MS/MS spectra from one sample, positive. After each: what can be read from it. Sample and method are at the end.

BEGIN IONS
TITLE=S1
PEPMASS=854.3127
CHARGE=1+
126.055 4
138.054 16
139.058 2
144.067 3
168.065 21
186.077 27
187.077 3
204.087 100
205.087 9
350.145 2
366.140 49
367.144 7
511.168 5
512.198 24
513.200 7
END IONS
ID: Glycan LNFP I, CC(=O)NC1C(OC2C(O)C(CO)OC(OC3C(CO)OC(O)C(O)C3O)C2O)OC(CO)C(O)C1OC1OC(CO)C(O)C(O)C1OC1OC(C)C(O)C(O)C1O or a close isomer (C32H55NO25, [M+H]+). Retention time: 21 s.
Ranked candidates for C32H55NO25 [M+H]+: CC(=O)NC1C(OC2C(CO)OC(OC3C(CO)OC(O)C(O)C3O)C(O)C2O)OC(CO)C(OC2OC(CO)C(O)C(O)C2O)C1OC1OC(C)C(O)C(O)C1O 6% | Glycan LNFP III, CC(=O)NC1C(OC2C(O)C(CO)OC(OC3C(CO)OC(O)C(O)C3O)C2O)OC(CO)C(OC2OC(CO)C(O)C(O)C2O)C1OC1OC(C)C(O)C(O)C1O 5% | Glycan LNFP I, CC(=O)NC1C(OC2C(O)C(CO)OC(OC3C(CO)OC(O)C(O)C3O)C2O)OC(CO)C(O)C1OC1OC(CO)C(O)C(O)C1OC1OC(C)C(O)C(O)C1O 5% | Lacto-N-fucopentaose-2, CC(=O)NC1C(OC2C(O)C(CO)OC(OC(C(O)CO)C(O)C(O)C=O)C2O)OC(CO)C(OC2OC(C)C(O)C(O)C2O)C1OC1OC(CO)C(O)C(O)C1O 4% | CC(=O)NC1C(OC2C(O)C(CO)OC(OC3C(CO)OC(O)C(O)C3O)C2O)OC(CO)C(OC2OC(C)C(O)C(O)C2O)C1OC1OC(CO)C(O)C(O)C1O 4% | other 76%
Peak assignments: 512.198 = C20H34NO14+ | 511.168 = C20H31O15+ | 366.140 = C14H24NO10+ | 204.087 = C8H14NO5+ | 186.077 = C8H12NO4+ | 168.065 = C8H10NO3+ | 138.054 = C7H8NO2+ | 126.055 = C6H8NO2+

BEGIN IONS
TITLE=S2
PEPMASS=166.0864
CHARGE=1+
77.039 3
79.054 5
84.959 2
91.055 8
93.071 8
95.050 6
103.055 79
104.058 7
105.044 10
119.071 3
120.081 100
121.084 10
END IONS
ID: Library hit: Phenylalanine; C9H11NO2; [M+H]+; NC(Cc1ccccc1)C(=O)O. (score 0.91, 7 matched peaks). Retention time: 32 s.
Peak assignments: 120.081 = C8H10N+ phenylalanine immonium | 103.055 = C8H7+ (CH5NO2 lost) | 95.050 = C6H7O+ (C3H5NO lost) | 93.071 = C7H9+ (*Cc1ccccc1) | 91.055 = C7H7+ benzyl/tropylium | 79.054 = C6H7+ (*c1ccccc1)

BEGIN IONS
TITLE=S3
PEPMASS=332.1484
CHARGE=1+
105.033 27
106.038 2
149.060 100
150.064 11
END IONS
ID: Diethylene glycol dibenzoate, O=C(OCCOCCOC(=O)c1ccccc1)c1ccccc1; C18H18O5, [M+NH4]+. No standard was run. Retention time: 39 s.
Ranked candidates for C18H18O5 [M+NH4]+: Diethylene glycol dibenzoate, O=C(OCCOCCOC(=O)c1ccccc1)c1ccccc1 97% | other 3%
Peak assignments: 149.060 = C9H9O2+ (*CCOC(=O)c1ccccc1) | 105.033 = C7H5O+ benzoyl

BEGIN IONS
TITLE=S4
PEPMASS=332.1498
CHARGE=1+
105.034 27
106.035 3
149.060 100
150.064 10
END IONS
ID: Diethylene glycol dibenzoate, O=C(OCCOCCOC(=O)c1ccccc1)c1ccccc1; C18H18O5, [M+NH4]+. No standard was run. Retention time: 135 s.
Ranked candidates for C18H18O5 [M+NH4]+: Diethylene glycol dibenzoate, O=C(OCCOCCOC(=O)c1ccccc1)c1ccccc1 97% | other 3%
Peak assignments: 149.060 = C9H9O2+ (*CCOC(=O)c1ccccc1) | 105.034 = C7H5O+ benzoyl

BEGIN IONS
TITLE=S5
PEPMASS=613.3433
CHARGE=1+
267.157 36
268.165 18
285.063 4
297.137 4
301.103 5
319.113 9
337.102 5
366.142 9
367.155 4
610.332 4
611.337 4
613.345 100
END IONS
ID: HO-PEG13-OH, OCCOCCOCCOCCOCCOCCOCCOCCOCCOCCOCCOCCOCCO; C26H54O14, [M+Na]+. No standard was run. Another ion of the same compound would help confirm this. Retention time: 205 s.
Peak assignments: 613.345 = C26H54NaO14+ precursor | 367.155 = C13H28NaO10+ | 297.137 = C15H21O6+ | 285.063 = C12H13O8+

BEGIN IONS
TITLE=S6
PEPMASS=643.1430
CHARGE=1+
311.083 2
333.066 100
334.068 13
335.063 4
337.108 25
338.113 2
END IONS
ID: Ion formula C24H28N8NaO8S2+; adduct and structure open. Retention time: 233 s.

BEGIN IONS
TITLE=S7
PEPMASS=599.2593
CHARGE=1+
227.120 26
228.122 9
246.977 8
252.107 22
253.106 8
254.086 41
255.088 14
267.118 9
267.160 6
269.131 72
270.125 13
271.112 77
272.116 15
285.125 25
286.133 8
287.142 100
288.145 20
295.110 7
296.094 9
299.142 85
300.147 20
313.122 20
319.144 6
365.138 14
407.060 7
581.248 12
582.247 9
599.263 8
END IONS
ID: Ion C33H35N4O7+, likely [M+H]+ of C33H34N4O7; structure open. Retention time: 308 s.
Ranked candidates for C33H34N4O7 [M+H]+: C=CC1=C(C)C(=Cc2[nH]c(C(=O)c3[nH]c(C=C4NC(=O)C(C)=C4C=C)c(C)c3CCC(=O)O)c(CCC(=O)O)c2C)NC1=O 45% | other 55%
Peak assignments: 407.060 = C19H11N4O7+ | 296.094 = C17H14NO4+ | 286.133 = C19H16N3+ | 271.112 = C20H15O+ | 270.125 = C15H16N3O2+ | 252.107 = C9H18NO7+ | 227.120 = C14H15N2O+

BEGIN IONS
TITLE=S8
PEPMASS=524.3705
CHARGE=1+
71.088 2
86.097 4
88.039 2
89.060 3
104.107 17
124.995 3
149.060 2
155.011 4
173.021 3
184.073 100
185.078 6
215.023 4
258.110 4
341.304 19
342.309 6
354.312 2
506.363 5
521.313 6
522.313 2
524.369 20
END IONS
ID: [M+H]+ of LPC 18:0, C26H54NO7P (rule-based lipid annotation). Retention time: 430 s.
Peak assignments: 524.369 = C26H55NO7P+ precursor | 506.363 = C26H53NO6P+ (H2O lost) | 341.304 = C21H41O3+ | 184.073 = C5H15NO4P+ | 155.011 = C3H8O5P+ | 104.107 = C5H14NO+ | 86.097 = C5H12N+

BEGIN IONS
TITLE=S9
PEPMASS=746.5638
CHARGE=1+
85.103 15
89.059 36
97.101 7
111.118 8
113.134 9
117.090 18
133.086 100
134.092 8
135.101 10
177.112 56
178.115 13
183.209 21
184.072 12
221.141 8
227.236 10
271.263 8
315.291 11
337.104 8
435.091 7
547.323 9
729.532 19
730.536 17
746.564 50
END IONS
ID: Ion C37H80NO13+, likely [M+NH4]+ of C37H76O13; structure open. Retention time: 444 s.
Ranked candidates for C37H76O13 [M+NH4]+: CCCCCCCCCCCCCOCCOCCOCCOCCOCCOCCOCCOCCOCCOCCOCCOCCO 44% | other 56%
Peak assignments: 746.564 = C37H80NO13+ precursor | 730.536 = C36H76NO13+ (CH4 lost) | 729.532 = C37H77O13+ (NH3 lost) | 315.291 = C19H39O3+ | 271.263 = C17H35O2+ | 227.236 = C15H31O+ | 221.141 = C10H21O5+ | 177.112 = C8H17O4+ | 135.101 = C6H15O3+ | 133.086 = C6H13O3+ | 117.090 = C6H13O2+ | 113.134 = C8H17+ | 111.118 = C8H15+ | 97.101 = C7H13+ | 89.059 = C4H9O2+ | 85.103 = C6H13+

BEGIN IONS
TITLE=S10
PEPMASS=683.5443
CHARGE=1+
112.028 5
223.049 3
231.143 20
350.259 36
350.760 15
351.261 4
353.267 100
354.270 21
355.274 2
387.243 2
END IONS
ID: Ion formula C38H76NaO8+; adduct and structure open. Retention time: 472 s.

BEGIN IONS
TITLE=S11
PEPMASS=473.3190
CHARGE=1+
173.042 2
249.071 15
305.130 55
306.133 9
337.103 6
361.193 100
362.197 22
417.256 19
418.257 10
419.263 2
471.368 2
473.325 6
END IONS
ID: Ion C29H46O3P+, likely [M+H]+ of C29H45O3P; structure open. Retention time: 559 s.
Ranked candidates for C29H45O3P [M+H]+: CC(C)(C)c1ccc(OP(C)(=O)Oc2ccc(C(C)(C)C)cc2C(C)(C)C)c(C(C)(C)C)c1 25% | bis(2,4-ditert-butylphenyl) methyl phosphite, COP(Oc1ccc(C(C)(C)C)cc1C(C)(C)C)Oc1ccc(C(C)(C)C)cc1C(C)(C)C 14% | Cc1cc(C(C)(C)C)c(OP(O)Oc2ccc(C(C)(C)C)cc2C(C)(C)C)c(C(C)(C)C)c1 11% | other 50%
Peak assignments: 417.256 = C25H38O3P+ (C4H8 lost) | 361.193 = C21H30O3P+ | 305.130 = C17H22O3P+

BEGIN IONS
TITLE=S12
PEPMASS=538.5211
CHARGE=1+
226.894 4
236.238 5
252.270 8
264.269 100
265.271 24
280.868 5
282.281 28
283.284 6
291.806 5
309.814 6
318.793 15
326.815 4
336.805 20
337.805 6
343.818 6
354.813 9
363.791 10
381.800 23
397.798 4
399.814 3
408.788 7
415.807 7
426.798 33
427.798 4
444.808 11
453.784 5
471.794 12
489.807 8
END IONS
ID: Fragments are those of a ceramide. Mass fits Cer 18:1;O2/16:0, C34H67NO3, as [M+H]+. Retention time: 651 s.
Peak assignments: 282.281 = C18H36NO+ | 264.269 = C18H34N+ | 252.270 = C17H34N+ | 236.238 = C16H30N+

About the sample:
Sample origin: Homo sapiens
MS platform: maXis
Preparation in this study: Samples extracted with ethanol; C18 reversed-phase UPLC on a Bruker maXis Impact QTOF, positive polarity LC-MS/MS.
Clinical group: healthy late preterm infant
Material: feces
Method: C18 RP-UPLC maXis Impact positive mode
Keywords: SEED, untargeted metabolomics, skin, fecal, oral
